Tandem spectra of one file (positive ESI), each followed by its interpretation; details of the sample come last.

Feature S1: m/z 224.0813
strong (>30%): 152.0464 179.0598 [C12H7N2+]
medium (5-30%): 91.0505 102.0326 [C7H4N+] 107.0505 116.0001 120.0463 122.0328 125.0403 130.0436 136.0901 142.1199 147.1207 153.0441 153.0676 154.0653 [C11H8N+] 165.9902 167.1216 171.0542 [C10H7N2O+] 176.1313 178.0837 179.0878 180.0323 180.0673 181.0740 [C12H9N2+] 184.8772 197.0643 207.0491
Call: Ion C13H10N3O+, likely [M+H]+ of C13H9N3O; structure open. (p = 0.98). tR 4.4 min.
Chance of each structure for C13H9N3O [M+H]+: phenazine-1-carboxamide, NC(=O)c1cccc2nc3ccccc3nc12: 0.40 | other: 0.60

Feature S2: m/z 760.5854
strong (>30%): 184.0736
medium (5-30%): 110.0682 126.0577 135.0208 [C4H8O3P+] 136.9006 144.0650 [C6H10NO3+] 185.0752 292.0127 293.9726 300.9838 301.6843 321.1971 336.2284 347.1593 [C16H28O6P+] 395.9685 399.2584 404.9105 433.5102 437.1874 476.9062 482.3300 482.8802 490.2113 555.2805 578.9243 619.1689 653.0674 674.9955
Call: PC 34:1, C42H82NO8P, [M+H]+; phosphatidylcholine by its class-specific fragments. tR 6.3 min.

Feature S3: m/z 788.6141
strong (>30%): 184.0728
medium (5-30%): 117.0860 124.9990 [C2H6O4P+] 140.1363 185.0740 205.1061 [C9H17O5+] 206.9980 233.1857 271.1323 [C17H19O3+] 281.1407 316.3068 322.2645 346.0089 350.9442 361.9740 373.1707 452.1745 472.1212 473.9284 513.9550 525.3649 553.2824 605.5492 [C39H73O4+] 627.0190 636.1359 676.7322 750.9551 770.5831
Call: Level 3: PC 36:1 | C44H86NO8P | [M+H]+. tR 6.6 min.

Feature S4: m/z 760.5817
strong (>30%): 184.0722
medium (5-30%): 65.9245 144.0651 [C6H10NO3+] 144.9540 179.0108 185.0762 186.0686 201.0131 226.1159 278.2220 308.2977 313.2774 314.9932 378.9646 546.8629 550.1870 571.4686 575.9490 576.6456 [C40H82N+] 584.0298 585.2314 589.1765 615.1004 699.1825 701.0392 757.5556 758.5873 760.5763 [C42H83NO8P+ precursor]
Call: PC 34:1, C42H82NO8P, [M+H]+; phosphatidylcholine by its class-specific fragments. Only the total of carbons and double bonds is known. tR 6.8 min.

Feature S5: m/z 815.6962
strong (>30%): 184.0730
medium (5-30%): 86.0948 [C5H12N+] 124.9953 125.1332 [C9H17+] 126.0510 159.0621 180.0361 185.0746 207.9914 209.1886 [C14H25O+] 242.0282 300.9492 304.9836 321.2469 391.3108 397.2313 421.2361 428.2410 428.7101 451.0716 483.8241 486.2889 524.2671 527.2343 531.0066 548.9468 645.2981 672.6734
Call: Fragments are those of a sphingomyelin. Mass fits SM 42:1;O2, C47H95N2O6P, as [M+H]+. tR 7.1 min.

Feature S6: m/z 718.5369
strong (>30%): 184.0726 577.5196 [C37H69O4+]
medium (5-30%): 81.0649 95.0849 [C7H11+] 110.1015 123.1199 126.0554 [C6H8NO2+] 134.9976 136.9982 [C3H6O4P+] 162.0492 185.0738 195.0073 233.1125 250.1156 263.1011 [C11H20O5P+] 263.2365 [C18H31O+] 265.2478 305.6779 313.2789 336.3339 375.3275 [C25H43O2+] 377.2671 [C23H37O4+] 390.3398 575.5104 576.5374 578.5307 579.5629 605.5463
Call: The ion is C39H77NO8P+. Class: Glycerophospholipids. (p = 1.00). tR 8.0 min.

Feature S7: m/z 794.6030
strong (>30%): 184.0732
medium (5-30%): 95.0809 104.1092 106.0491 [C3H8NO3+] 121.0991 126.0532 [C6H8NO2+] 146.9758 154.8904 168.0376 186.0757 204.1022 [C12H14NO2+] 248.2402 288.8620 293.1483 [C13H26O5P+] 339.2934 341.3083 353.2938 465.0124 536.4346 550.0789 606.5461 [C38H72NO4+] 619.0895 670.3140 739.4782 758.5013 772.5503 772.6112 794.6118 [C46H85NO7P+ precursor]
Call: Level 3: PC O-38:5 | C46H84NO7P | [M+H]+. tR 8.2 min.

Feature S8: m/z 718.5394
strong (>30%): 184.0729 577.5168 [C37H69O4+]
medium (5-30%): 97.0991 108.1061 109.0964 150.1330 152.9643 153.8852 160.9580 183.8057 185.0773 185.1016 195.0019 239.2324 280.1648 [C12H27NO4P+] 303.2261 308.2941 [C20H38NO+] 313.2700 [C19H37O3+] 339.2785 339.2880 [C21H39O3+] 550.6993 561.5325 [C34H74O3P+] 573.2561 575.5074 578.5218 605.5385 624.4578 [C32H67NO8P+] 715.5177
Call: The ion is C39H77NO8P+. Class: Glycerophospholipids. (p = 0.98). tR 8.5 min.

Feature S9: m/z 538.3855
strong (>30%): 397.3676 [C25H49O3+] 398.3744
medium (5-30%): 85.1004 [C6H13+] 95.0836 99.1101 109.0984 111.1154 [C8H15+] 115.0749 [C6H11O2+] 125.1287 155.0116 220.2093 242.8515 256.2572 264.1985 264.2651 265.2672 266.2869 284.2900 284.3325 [C19H42N+] 285.0033 285.1274 318.6832 323.3238 399.3739 523.5330 534.3188 536.3609 536.5721
Call: [M+H]+ of LPE 22:0, C27H56NO7P (rule-based lipid annotation). tR 8.7 min.

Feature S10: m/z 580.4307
strong (>30%): 104.1068 [C5H14NO+] 184.0732
medium (5-30%): 85.1016 [C6H13+] 113.9389 121.0991 125.0086 127.0169 167.0547 185.0745 186.0818 208.0343 219.0691 232.1121 252.2675 [C17H34N+] 282.2825 284.2889 306.1996 327.2294 [C15H36O5P+] 350.7167 397.3668 [C25H49O3+] 398.3691 408.4138 411.3798 [C26H51O3+] 470.8387 534.5209 577.3781 578.3994 580.4319 [C30H63NO7P+ precursor]
Call: Level 3: LPC 22:0 | C30H62NO7P | [M+H]+. Branching and the place of the chain on the backbone are not determined. tR 9.0 min.

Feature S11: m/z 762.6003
strong (>30%): 184.0723
medium (5-30%): 101.0715 119.1256 124.9972 125.0712 144.0366 150.9772 [C3H4O5P+] 184.1072 185.0753 198.1433 211.0216 277.2219 281.2545 282.2822 336.2181 [C19H30NO4+] 351.2502 [C21H35O4+] 352.9137 466.8500 467.3741 [C28H51O5+] 601.5381 674.9142 685.3341 723.5012 726.5843 758.6620 759.6086 760.4882 760.5842
Call: Lipid: PC 34:0 (C42H84NO8P, [M+H]+). Only the total of carbons and double bonds is known. tR 10.8 min.

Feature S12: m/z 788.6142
strong (>30%): 184.0723
medium (5-30%): 86.0949 [C5H12N+] 87.9754 93.0701 [C7H9+] 103.9106 116.9613 129.0685 [C10H9+] 137.1007 152.0781 185.0726 185.1341 240.2410 275.2014 [C18H27O2+] 363.2306 367.2232 493.3456 507.3987 [C31H55O5+] 513.3871 [C26H58O7P+] 523.4710 [C33H63O4+] 533.3362 542.4738 [C32H64NO5+] 575.5001 [C37H67O4+] 606.5614 613.4862 785.5988 786.5102 786.5480 786.5912
Call: Lipid: PC 36:1 (C44H86NO8P, [M+H]+). Sum composition; the individual chains are not resolved. tR 11.9 min.

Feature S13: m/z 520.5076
strong (>30%): 264.2659 [C18H34N+] 265.2714
medium (5-30%): 54.9079 82.0630 91.0540 [C7H7+] 95.0810 97.0990 104.0078 107.0895 133.0851 135.1131 138.1243 162.9919 176.0652 220.1118 239.1452 241.2030 247.0201 249.9750 252.2675 [C17H34N+] 253.2688 256.2653 265.3175 266.7701 270.3074 282.2788 [C18H36NO+] 357.8666 518.5656
Call: Lipid: Cer 18:1;O2/16:0 (C34H67NO3, [M+H-H2O]+). Double-bond positions are not determined. tR 12.6 min.

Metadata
Source given for the study: Homo sapiens
Instrument: maXis
Study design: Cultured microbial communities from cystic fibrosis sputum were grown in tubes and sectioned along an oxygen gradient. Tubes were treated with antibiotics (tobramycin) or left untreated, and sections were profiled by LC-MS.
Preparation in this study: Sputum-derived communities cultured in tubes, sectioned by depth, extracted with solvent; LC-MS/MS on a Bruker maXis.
Material: sputum culture section
Treatment: tobramycin
Project: 3D WinCF Tubes
Keywords: cystic fibrosis
Accession: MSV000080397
